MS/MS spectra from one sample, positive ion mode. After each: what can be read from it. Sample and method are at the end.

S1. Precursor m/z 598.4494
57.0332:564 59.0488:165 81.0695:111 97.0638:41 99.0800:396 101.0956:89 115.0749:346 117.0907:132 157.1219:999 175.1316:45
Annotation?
Ion C30H64NO10+, likely [M+NH4]+ of C30H60O10; structure open. Likely class: Organooxygen compounds. Eluted at 1105 s.
Structure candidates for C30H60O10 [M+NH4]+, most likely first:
C=CCOCC(C)OCC(C)OCC(C)OCC(C)OCC(C)OCC(C)OCC(C)OCC(C)OCC(C)O (in silico): 0.18
C=CCOC(C)COC(C)COC(C)COC(C)COC(C)COC(C)COC(C)COC(C)COC(C)CO (in silico): 0.05
other: 0.77
Peaks:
175.1316 C9H19O3+
157.1219 C9H17O2+
117.0907 C6H13O2+
115.0749 C6H11O2+
101.0956 C6H13O+
99.0800 C6H11O+
97.0638 C6H9O+
81.0695 C6H9+
59.0488 C3H7O+
57.0332 C3H5O+

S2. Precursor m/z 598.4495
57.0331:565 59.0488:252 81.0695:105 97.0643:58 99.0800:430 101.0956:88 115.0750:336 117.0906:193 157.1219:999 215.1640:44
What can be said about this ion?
Ion C30H64NO10+, likely [M+NH4]+ of C30H60O10; structure open. Likely class: Organooxygen compounds. Eluted at 1107 s.
Structure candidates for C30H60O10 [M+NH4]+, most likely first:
C=CCOCC(C)OCC(C)OCC(C)OCC(C)OCC(C)OCC(C)OCC(C)OCC(C)OCC(C)O (in silico): 0.18
C=CCOC(C)COC(C)COC(C)COC(C)COC(C)COC(C)COC(C)COC(C)COC(C)CO (in silico): 0.05
other: 0.77
Peaks:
215.1640 C12H23O3+
157.1219 C9H17O2+
117.0906 C6H13O2+
115.0750 C6H11O2+
101.0956 C6H13O+
99.0800 C6H11O+
97.0643 C6H9O+
81.0695 C6H9+
59.0488 C3H7O+
57.0331 C3H5O+

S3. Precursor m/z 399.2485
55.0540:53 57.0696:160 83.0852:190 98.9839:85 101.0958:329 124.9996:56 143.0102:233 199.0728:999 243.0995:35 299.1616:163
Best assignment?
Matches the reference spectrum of Tri(butoxyethyl)phosphate. Formula C18H39O7P, ion [M+H]+, structure C(CC)COCCOP(=O)(OCCOCCCC)OCCOCCCC. (Organic acids and derivatives > Organic phosphoric acids and derivatives). Eluted at 1114 s.
Peaks:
299.1616 C12H28O6P+
199.0728 C6H16O5P+
143.0102 C2H8O5P+
124.9996 C2H6O4P+
101.0958 C6H13O+
98.9839 H4O4P+
83.0852 C6H11+
57.0696 C4H9+

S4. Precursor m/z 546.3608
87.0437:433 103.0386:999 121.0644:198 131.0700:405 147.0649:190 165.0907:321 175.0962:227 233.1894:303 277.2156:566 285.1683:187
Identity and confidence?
Ion C28H52NO9+, likely [M+NH4]+ of C28H48O9; structure open. Likely class: Benzene and substituted derivatives. Eluted at 1114 s.
Structure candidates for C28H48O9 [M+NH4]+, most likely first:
CC(C)(C)CC(C)(C)c1ccc(OCCOCCOCCOCCOCCOCCOCC(=O)O)cc1 (in silico): 0.22
CCCCCCCCc1ccc(OCCOCCOCCOCCOCCOCCOCC(=O)O)cc1: 0.06
other: 0.72
Peaks:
285.1683 C15H25O5+
277.2156 C18H29O2+
233.1894 C16H25O+
175.0962 C8H15O4+
165.0907 C10H13O2+
147.0649 C6H11O4+
131.0700 C6H11O3+
121.0644 C8H9O+
103.0386 C4H7O3+
87.0437 C4H7O2+

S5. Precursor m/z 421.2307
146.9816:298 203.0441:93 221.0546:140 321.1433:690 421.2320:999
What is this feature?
Level 3: related to the [M+Na]+ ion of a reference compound, CCCCOCCOP(=O)(OCCOCCCC)OCCOCCC(C)O, with -O (-15.9949 Da). Likely C18H39O7P, observed as [M+Na]+. Reads as one oxygen fewer (a deoxy form). The link is tentative. Eluted at 1115 s.
Peaks:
421.2320 C18H39NaO7P+ precursor
321.1433 C12H27NaO6P+
221.0546 C6H15NaO5P+
203.0441 C6H13NaO4P+
146.9816 C2H5NaO4P+

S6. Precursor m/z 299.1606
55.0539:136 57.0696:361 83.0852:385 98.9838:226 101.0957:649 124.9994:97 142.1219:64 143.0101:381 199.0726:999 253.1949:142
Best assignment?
Putatively Bis(2-butoxyethyl) hydrogen phosphate (C12H27O6P, [M+H]+): CCCCOCCOP(=O)(O)OCCOCCCC Possibly an in-source product of S3. Eluted at 1116 s.
Peaks:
199.0726 C6H16O5P+ (piece *OP(=O)(O)OCCOCCCC)
143.0101 C2H8O5P+
101.0957 C6H13O+ (piece *CCOCCCC)
98.9838 H4O4P+
83.0852 C6H11+
57.0696 C4H9+ (piece *CCCC)
55.0539 C4H7+

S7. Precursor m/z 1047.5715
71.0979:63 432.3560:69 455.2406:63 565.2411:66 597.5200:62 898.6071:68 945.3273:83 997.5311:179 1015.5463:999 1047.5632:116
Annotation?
No confident match or formula. Eluted at 1125 s.

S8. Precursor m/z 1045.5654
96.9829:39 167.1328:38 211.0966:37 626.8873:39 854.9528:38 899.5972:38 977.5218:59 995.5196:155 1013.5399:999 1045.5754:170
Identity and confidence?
Unknown. Eluted at 1126 s.

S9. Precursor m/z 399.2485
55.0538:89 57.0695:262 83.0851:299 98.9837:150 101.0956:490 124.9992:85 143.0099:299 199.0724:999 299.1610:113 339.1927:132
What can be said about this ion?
Best structure, with high confidence: Tri(butoxyethyl)phosphate, CCCCOCCOP(=O)(OCCOCCCC)OCCOCCCC (C18H39O7P, [M+H]+). Likely class: Organic phosphoric acids and derivatives. Eluted at 1126 s.
Structure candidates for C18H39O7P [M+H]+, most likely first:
Tri(butoxyethyl)phosphate, CCCCOCCOP(=O)(OCCOCCCC)OCCOCCCC: 0.93
other: 0.07
Peaks:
339.1927 C15H32O6P+ (loss of C3H8O)
299.1610 C12H28O6P+ (piece *OP(=O)(OCCOCCCC)OCCOCCCC)
199.0724 C6H16O5P+
143.0099 C2H8O5P+
124.9992 C2H6O4P+
101.0956 C6H13O+ (piece *CCOCCCC)
98.9837 H4O4P+
83.0851 C6H11+
57.0695 C4H9+ (piece *CCCC)
55.0538 C4H7+

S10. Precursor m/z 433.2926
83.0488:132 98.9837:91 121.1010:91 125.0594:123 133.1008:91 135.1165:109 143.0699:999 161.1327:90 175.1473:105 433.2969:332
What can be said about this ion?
Composition C26H41O5+; not identified further. Eluted at 1129 s.
Peaks:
433.2969 C26H41O5+ precursor
175.1473 C13H19+
161.1327 C12H17+
143.0699 C7H11O3+
135.1165 C10H15+
133.1008 C10H13+
125.0594 C7H9O2+
121.1010 C9H13+
83.0488 C5H7O+

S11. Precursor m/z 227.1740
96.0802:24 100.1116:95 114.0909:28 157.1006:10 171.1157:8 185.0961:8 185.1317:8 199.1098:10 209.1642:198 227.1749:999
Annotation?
Ion C12H23N2O2+, likely [M+H]+ of C12H22N2O2; structure open. Eluted at 1131 s.
Structure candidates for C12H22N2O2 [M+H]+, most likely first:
1,8-diazacyclotetradeca-7,14-diene-7,14-diol, OC1=NCCCCCC(O)=NCCCCC1: 0.40
1,8-diazacyclotetradecane-2,7-dione, O=C1CCCCC(=O)NCCCCCCN1: 0.11
6-(3,4,5,6-tetrahydro-2H-azepin-7-ylamino)hexanoic acid, O=C(O)CCCCCNC1=NCCCCC1: 0.06
other: 0.43
Peaks:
227.1749 C12H23N2O2+ precursor
209.1642 C12H21N2O+ (loss of H2O)
114.0909 C6H12NO+
100.1116 C6H14N+
96.0802 C6H10N+

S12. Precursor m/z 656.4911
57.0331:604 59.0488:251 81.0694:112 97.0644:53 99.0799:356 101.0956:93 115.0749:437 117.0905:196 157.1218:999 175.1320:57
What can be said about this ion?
Ion C33H70NO11+, likely [M+NH4]+ of C33H66O11; structure open. Likely class: Organooxygen compounds. Eluted at 1133 s.
Structure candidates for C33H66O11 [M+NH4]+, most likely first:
C=CCOCC(C)OCC(C)OCC(C)OCC(C)OCC(C)OCC(C)OCC(C)OCC(C)OCC(C)OCC(C)O (in silico): 0.10
C=CCOC(C)COC(C)COC(C)COC(C)COC(C)COC(C)COC(C)COC(C)COC(C)COC(C)CO (in silico): 0.08
CCC(C)(C)C(=O)OCC(C)OCC(C)OCC(C)OCC(C)OCC(C)OCC(C)OCC(C)OCC(C)OCC(C)O: 0.03
C=CCOCCCOCCCOCCCOCCCOCCCOCCCOCCCOCCCOCCCOCC(C)O: 0.03
other: 0.76
Peaks:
175.1320 C9H19O3+
157.1218 C9H17O2+
117.0905 C6H13O2+
115.0749 C6H11O2+
101.0956 C6H13O+
99.0799 C6H11O+
97.0644 C6H9O+
81.0694 C6H9+
59.0488 C3H7O+
57.0331 C3H5O+

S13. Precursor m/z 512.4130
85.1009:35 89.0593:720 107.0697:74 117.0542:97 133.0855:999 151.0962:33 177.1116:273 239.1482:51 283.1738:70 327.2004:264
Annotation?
Ion C26H58NO8+, likely [M+NH4]+ of C26H54O8; structure open. Likely class: Organooxygen compounds. Eluted at 1133 s.
Structure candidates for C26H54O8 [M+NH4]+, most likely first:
Dodecylheptaglycol, CCCCCCCCCCCCOCCOCCOCCOCCOCCOCCOCCO: 0.30
CCCCCCCCCCC(C)OCCOCCOCCOCCOCCOCCOCCO (in silico): 0.05
other: 0.65
Peaks:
327.2004 C14H31O8+
283.1738 C12H27O7+
239.1482 C10H23O6+
177.1116 C8H17O4+
133.0855 C6H13O3+
117.0542 C5H9O3+
107.0697 C4H11O3+
89.0593 C4H9O2+

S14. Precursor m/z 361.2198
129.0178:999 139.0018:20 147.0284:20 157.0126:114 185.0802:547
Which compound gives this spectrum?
C18H32O7, seen as [M+H]+. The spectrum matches Tributyl citrate, CCCCOC(=O)CC(O)(CC(=O)OCCCC)C(=O)OCCCC (MSI level 2). Belongs to Carboxylic acids and derivatives. Eluted at 1137 s.
Peaks:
185.0802 C9H13O4+
157.0126 C6H5O5+
129.0178 C5H5O4+

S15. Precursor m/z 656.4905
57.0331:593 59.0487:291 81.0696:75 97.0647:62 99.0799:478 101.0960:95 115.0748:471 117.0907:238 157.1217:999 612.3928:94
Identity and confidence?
Ion C33H70NO11+, likely [M+NH4]+ of C33H66O11; structure open. Likely class: Organooxygen compounds. Eluted at 1146 s.
Structure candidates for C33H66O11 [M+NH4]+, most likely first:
C=CCOCC(C)OCC(C)OCC(C)OCC(C)OCC(C)OCC(C)OCC(C)OCC(C)OCC(C)OCC(C)O (in silico): 0.10
C=CCOC(C)COC(C)COC(C)COC(C)COC(C)COC(C)COC(C)COC(C)COC(C)COC(C)CO (in silico): 0.08
CCC(C)(C)C(=O)OCC(C)OCC(C)OCC(C)OCC(C)OCC(C)OCC(C)OCC(C)OCC(C)OCC(C)O: 0.03
C=CCOCCCOCCCOCCCOCCCOCCCOCCCOCCCOCCCOCCCOCC(C)O: 0.03
other: 0.76
Peaks:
157.1217 C9H17O2+
117.0907 C6H13O2+
115.0748 C6H11O2+
101.0960 C6H13O+
99.0799 C6H11O+
97.0647 C6H9O+
81.0696 C6H9+
59.0487 C3H7O+
57.0331 C3H5O+

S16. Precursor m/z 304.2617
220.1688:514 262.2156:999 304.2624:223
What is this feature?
Ion C20H34NO+, likely [M+H]+ of C20H33NO; structure open. Likely class: Benzene and substituted derivatives. Eluted at 1146 s.
Structure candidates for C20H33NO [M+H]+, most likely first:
CCCCCCCC(=O)Nc1c(C(C)C)cccc1C(C)C (in silico): 0.16
other: 0.84
Peaks:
304.2624 C20H34NO+ precursor
262.2156 C17H28NO+ (loss of C3H6)
220.1688 C14H22NO+ (loss of C6H12)

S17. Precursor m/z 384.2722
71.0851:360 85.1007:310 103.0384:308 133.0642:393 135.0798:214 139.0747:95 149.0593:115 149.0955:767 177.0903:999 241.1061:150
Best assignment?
Composition C21H38NO5+; not identified further. Eluted at 1150 s.
Peaks:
241.1061 C12H17O5+
177.0903 C11H13O2+
149.0955 C10H13O+
149.0593 C9H9O2+
139.0747 C8H11O2+
135.0798 C9H11O+
133.0642 C9H9O+
103.0384 C4H7O3+
85.1007 C6H13+
71.0851 C5H11+

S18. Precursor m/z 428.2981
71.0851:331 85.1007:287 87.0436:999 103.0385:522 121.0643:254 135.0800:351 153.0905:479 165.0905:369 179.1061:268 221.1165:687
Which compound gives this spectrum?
Composition C23H42NO6+; not identified further. Eluted at 1152 s.
Peaks:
221.1165 C13H17O3+
179.1061 C11H15O2+
165.0905 C10H13O2+
153.0905 C9H13O2+
135.0800 C9H11O+
121.0643 C8H9O+
103.0385 C4H7O3+
87.0436 C4H7O2+
85.1007 C6H13+
71.0851 C5H11+

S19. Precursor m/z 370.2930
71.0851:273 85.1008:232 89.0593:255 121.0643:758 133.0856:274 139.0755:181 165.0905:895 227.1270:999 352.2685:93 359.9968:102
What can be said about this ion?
Ion C21H40NO4+, likely [M+NH4]+ of C21H36O4; structure open. Likely class: Phenol ethers. Eluted at 1155 s.
Structure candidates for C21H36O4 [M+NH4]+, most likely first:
CCCCCCC(C)(C)c1ccc(OCCOCCOCCO)cc1: 0.29
other: 0.71
Peaks:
227.1270 C12H19O4+
165.0905 C10H13O2+
139.0755 C8H11O2+
121.0643 C8H9O+
85.1008 C6H13+
71.0851 C5H11+

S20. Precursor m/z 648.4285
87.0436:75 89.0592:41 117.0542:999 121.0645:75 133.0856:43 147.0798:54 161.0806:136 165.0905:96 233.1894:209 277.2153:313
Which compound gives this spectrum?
Ion C33H62NO11+, likely [M+NH4]+ of C33H58O11; structure open. Likely class: Benzene and substituted derivatives. Eluted at 1161 s.
Structure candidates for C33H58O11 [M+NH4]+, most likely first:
COC(=O)COCCOCCOCCOCCOCCOCCOCCOCCOc1ccc(C(C)(C)CC(C)(C)C)cc1 (in silico): 0.19
CCCCCCCCc1ccc(OCCOCCOCCOCCOCCOCCOCCOCCOCC(=O)OC)cc1: 0.04
other: 0.77
Peaks:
277.2153 C18H29O2+
233.1894 C16H25O+
165.0905 C10H13O2+
161.0806 C7H13O4+
147.0798 C10H11O+
133.0856 C6H13O3+
121.0645 C8H9O+
117.0542 C5H9O3+
89.0592 C4H9O2+
87.0436 C4H7O2+

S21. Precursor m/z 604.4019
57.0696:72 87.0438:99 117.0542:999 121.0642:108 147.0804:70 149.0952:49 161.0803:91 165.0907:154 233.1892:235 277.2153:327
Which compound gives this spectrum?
Ion C31H58NO10+, likely [M+NH4]+ of C31H54O10; structure open. Likely class: Benzene and substituted derivatives. Eluted at 1165 s.
Structure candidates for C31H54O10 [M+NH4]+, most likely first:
COC(=O)COCCOCCOCCOCCOCCOCCOCCOc1ccc(C(C)(C)CC(C)(C)C)cc1 (in silico): 0.17
CCCCCCCCc1ccc(OCCOCCOCCOCCOCCOCCOCCOCC(=O)OC)cc1: 0.10
other: 0.73
Peaks:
277.2153 C18H29O2+
233.1892 C16H25O+
165.0907 C10H13O2+
161.0803 C7H13O4+
149.0952 C10H13O+
147.0804 C10H11O+
121.0642 C8H9O+
117.0542 C5H9O3+
87.0438 C4H7O2+
57.0696 C4H9+

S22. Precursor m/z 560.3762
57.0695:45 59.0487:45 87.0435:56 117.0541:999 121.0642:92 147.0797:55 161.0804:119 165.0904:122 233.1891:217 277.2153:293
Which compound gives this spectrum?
Ion C29H54NO9+, likely [M+NH4]+ of C29H50O9; structure open. Likely class: Benzene and substituted derivatives. Eluted at 1166 s.
Structure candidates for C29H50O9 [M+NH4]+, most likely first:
COC(=O)COCCOCCOCCOCCOCCOCCOc1ccc(C(C)(C)CC(C)(C)C)cc1 (in silico): 0.22
CCCCCCCCc1ccc(OCCOCCOCCOCCOCCOCCOCC(=O)OC)cc1: 0.04
other: 0.74
Peaks:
277.2153 C18H29O2+
233.1891 C16H25O+
165.0904 C10H13O2+
161.0804 C7H13O4+
147.0797 C10H11O+
121.0642 C8H9O+
117.0541 C5H9O3+
87.0435 C4H7O2+
59.0487 C3H7O+
57.0695 C4H9+

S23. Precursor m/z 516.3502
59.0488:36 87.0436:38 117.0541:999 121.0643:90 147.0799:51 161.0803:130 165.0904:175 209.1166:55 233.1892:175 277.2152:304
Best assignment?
Ion C27H50NO8+, likely [M+NH4]+ of C27H46O8; structure open. Likely class: Benzene and substituted derivatives. Eluted at 1168 s.
Structure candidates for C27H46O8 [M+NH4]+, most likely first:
COC(=O)COCCOCCOCCOCCOCCOc1ccc(C(C)(C)CC(C)(C)C)cc1 (in silico): 0.23
other: 0.77
Peaks:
277.2152 C18H29O2+
233.1892 C16H25O+
209.1166 C12H17O3+
165.0904 C10H13O2+
161.0803 C7H13O4+
147.0799 C10H11O+
121.0643 C8H9O+
117.0541 C5H9O3+

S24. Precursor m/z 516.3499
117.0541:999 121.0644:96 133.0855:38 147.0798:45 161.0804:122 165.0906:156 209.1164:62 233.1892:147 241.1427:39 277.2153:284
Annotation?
Ion C27H50NO8+, likely [M+NH4]+ of C27H46O8; structure open. Likely class: Benzene and substituted derivatives. Eluted at 1169 s.
Structure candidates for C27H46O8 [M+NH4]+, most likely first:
COC(=O)COCCOCCOCCOCCOCCOc1ccc(C(C)(C)CC(C)(C)C)cc1 (in silico): 0.23
other: 0.77
Peaks:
277.2153 C18H29O2+
233.1892 C16H25O+
209.1164 C12H17O3+
165.0906 C10H13O2+
161.0804 C7H13O4+
147.0798 C10H11O+
121.0644 C8H9O+
117.0541 C5H9O3+

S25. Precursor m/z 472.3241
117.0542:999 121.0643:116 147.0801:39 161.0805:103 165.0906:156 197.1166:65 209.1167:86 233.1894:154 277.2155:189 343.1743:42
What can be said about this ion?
Composition C25H46NO7+; not identified further. Likely class: Benzene and substituted derivatives. Eluted at 1170 s.
Peaks:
343.1743 C17H27O7+
277.2155 C18H29O2+
233.1894 C16H25O+
209.1167 C12H17O3+
197.1166 C11H17O3+
165.0906 C10H13O2+
161.0805 C7H13O4+
121.0643 C8H9O+
117.0542 C5H9O3+

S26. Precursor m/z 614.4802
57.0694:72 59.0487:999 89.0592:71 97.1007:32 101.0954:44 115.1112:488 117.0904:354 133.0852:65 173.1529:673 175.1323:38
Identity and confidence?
Ion C31H68NO10+, likely [M+NH4]+ of C31H64O10; structure open. Likely class: Organooxygen compounds. Eluted at 1171 s.
Structure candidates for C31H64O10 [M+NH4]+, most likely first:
CCCCOCC(C)OCC(C)OCC(C)OCC(C)OCC(C)OCC(C)OCC(C)OCC(C)OCC(C)O: 0.46
CCCCOC(C)COC(C)COC(C)COC(C)COC(C)COC(C)COC(C)COC(C)COC(C)CO: 0.09
other: 0.45
Peaks:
173.1529 C10H21O2+
133.0852 C6H13O3+
117.0904 C6H13O2+
115.1112 C7H15O+
101.0954 C6H13O+
89.0592 C4H9O2+
59.0487 C3H7O+
57.0694 C4H9+

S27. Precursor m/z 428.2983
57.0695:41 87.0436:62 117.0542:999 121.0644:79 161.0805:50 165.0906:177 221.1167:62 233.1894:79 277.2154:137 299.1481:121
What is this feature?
Ion C23H42NO6+, likely [M+NH4]+ of C23H38O6; structure open. Likely class: Benzene and substituted derivatives. Eluted at 1176 s.
Structure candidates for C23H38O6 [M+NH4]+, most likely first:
COC(=O)COCCOCCOCCOc1ccc(C(C)(C)CC(C)(C)C)cc1 (in silico): 0.20
CCCCCCCCc1ccc(OCCOCCOCCOCC(=O)OC)cc1: 0.04
other: 0.76
Peaks:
299.1481 C15H23O6+
277.2154 C18H29O2+
233.1894 C16H25O+
221.1167 C13H17O3+
165.0906 C10H13O2+
161.0805 C7H13O4+
121.0644 C8H9O+
117.0542 C5H9O3+
87.0436 C4H7O2+
57.0695 C4H9+

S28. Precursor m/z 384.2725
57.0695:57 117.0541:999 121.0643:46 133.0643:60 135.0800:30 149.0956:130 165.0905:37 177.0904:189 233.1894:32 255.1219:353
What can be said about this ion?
Composition C21H38NO5+; not identified further. Likely class: Benzene and substituted derivatives. Eluted at 1179 s.
Peaks:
255.1219 C13H19O5+
177.0904 C11H13O2+
149.0956 C10H13O+
133.0643 C9H9O+
121.0643 C8H9O+
117.0541 C5H9O3+
57.0695 C4H9+

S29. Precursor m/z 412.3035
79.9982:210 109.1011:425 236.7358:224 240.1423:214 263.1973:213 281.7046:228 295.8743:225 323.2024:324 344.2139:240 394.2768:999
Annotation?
Unknown. Eluted at 1179 s.

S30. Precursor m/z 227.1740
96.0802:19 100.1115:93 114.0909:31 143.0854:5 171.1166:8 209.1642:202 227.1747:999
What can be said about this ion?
Ion C12H23N2O2+, likely [M+H]+ of C12H22N2O2; structure open. Eluted at 1189 s.
Structure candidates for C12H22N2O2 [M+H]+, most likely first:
1,8-diazacyclotetradeca-7,14-diene-7,14-diol, OC1=NCCCCCC(O)=NCCCCC1: 0.40
1,8-diazacyclotetradecane-2,7-dione, O=C1CCCCC(=O)NCCCCCCN1: 0.11
6-(3,4,5,6-tetrahydro-2H-azepin-7-ylamino)hexanoic acid, O=C(O)CCCCCNC1=NCCCCC1: 0.06
other: 0.43
Peaks:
227.1747 C12H23N2O2+ precursor
209.1642 C12H21N2O+ (loss of H2O)
114.0909 C6H12NO+
100.1115 C6H14N+
96.0802 C6H10N+

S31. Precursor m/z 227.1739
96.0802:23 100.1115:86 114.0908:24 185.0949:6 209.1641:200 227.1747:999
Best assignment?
Composition C12H23N2O2+; not identified further. Eluted at 1190 s.
Peaks:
227.1747 C12H23N2O2+ precursor
209.1641 C12H21N2O+ (loss of H2O)
114.0908 C6H12NO+
100.1115 C6H14N+
96.0802 C6H10N+

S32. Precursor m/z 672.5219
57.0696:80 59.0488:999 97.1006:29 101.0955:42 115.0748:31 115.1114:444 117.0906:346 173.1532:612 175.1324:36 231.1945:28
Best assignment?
Ion C34H74NO11+, likely [M+NH4]+ of C34H70O11; structure open. Likely class: Organooxygen compounds. Eluted at 1196 s.
Structure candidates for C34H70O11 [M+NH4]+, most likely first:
CCCCOC(C)COC(C)COC(C)COC(C)COC(C)COC(C)COC(C)COC(C)COC(C)COC(C)CO: 0.20
CCCCOCC(C)OCC(C)OCC(C)OCC(C)OCC(C)OCC(C)OCC(C)OCC(C)OCC(C)OCC(C)O (in silico): 0.18
other: 0.62
Peaks:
173.1532 C10H21O2+
117.0906 C6H13O2+
115.1114 C7H15O+
101.0955 C6H13O+
59.0488 C3H7O+
57.0696 C4H9+

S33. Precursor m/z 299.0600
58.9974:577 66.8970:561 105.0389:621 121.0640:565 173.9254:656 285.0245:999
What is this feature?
Unknown. Eluted at 1204 s.

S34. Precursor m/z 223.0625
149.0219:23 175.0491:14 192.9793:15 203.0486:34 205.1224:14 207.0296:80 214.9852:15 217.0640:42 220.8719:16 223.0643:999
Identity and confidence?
Unassigned. Eluted at 1205 s.

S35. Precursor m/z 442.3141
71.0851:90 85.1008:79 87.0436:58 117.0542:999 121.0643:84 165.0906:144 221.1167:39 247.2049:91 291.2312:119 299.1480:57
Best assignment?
Composition C24H44NO6+; not identified further. Likely class: Phenol ethers. Eluted at 1206 s.
Peaks:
299.1480 C15H23O6+
291.2312 C19H31O2+
247.2049 C17H27O+
165.0906 C10H13O2+
121.0643 C8H9O+
117.0542 C5H9O3+
87.0436 C4H7O2+
85.1008 C6H13+
71.0851 C5H11+

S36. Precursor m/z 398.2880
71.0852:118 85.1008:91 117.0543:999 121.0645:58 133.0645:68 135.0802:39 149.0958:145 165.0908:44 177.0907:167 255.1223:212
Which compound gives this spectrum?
Composition C22H40NO5+; not identified further. Likely class: Phenol ethers. Eluted at 1206 s.
Peaks:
255.1223 C13H19O5+
177.0907 C11H13O2+
165.0908 C10H13O2+
149.0958 C10H13O+
133.0645 C9H9O+
121.0645 C8H9O+
117.0543 C5H9O3+
85.1008 C6H13+
71.0852 C5H11+

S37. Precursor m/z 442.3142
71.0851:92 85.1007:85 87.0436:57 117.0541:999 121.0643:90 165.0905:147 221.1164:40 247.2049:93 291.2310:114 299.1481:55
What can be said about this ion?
Composition C24H44NO6+; not identified further. Likely class: Phenol ethers. Eluted at 1207 s.
Peaks:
299.1481 C15H23O6+
291.2310 C19H31O2+
247.2049 C17H27O+
221.1164 C13H17O3+
165.0905 C10H13O2+
121.0643 C8H9O+
117.0541 C5H9O3+
87.0436 C4H7O2+
85.1007 C6H13+
71.0851 C5H11+

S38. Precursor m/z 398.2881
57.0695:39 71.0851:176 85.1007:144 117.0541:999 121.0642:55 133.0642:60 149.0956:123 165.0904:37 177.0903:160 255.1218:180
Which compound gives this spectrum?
Composition C22H40NO5+; not identified further. Likely class: Phenol ethers. Eluted at 1208 s.
Peaks:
255.1218 C13H19O5+
177.0903 C11H13O2+
149.0956 C10H13O+
133.0642 C9H9O+
121.0642 C8H9O+
117.0541 C5H9O3+
85.1007 C6H13+
71.0851 C5H11+

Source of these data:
Source given for the study: environmental samples
MS platform: LTQ Orbitrap Elite
Sample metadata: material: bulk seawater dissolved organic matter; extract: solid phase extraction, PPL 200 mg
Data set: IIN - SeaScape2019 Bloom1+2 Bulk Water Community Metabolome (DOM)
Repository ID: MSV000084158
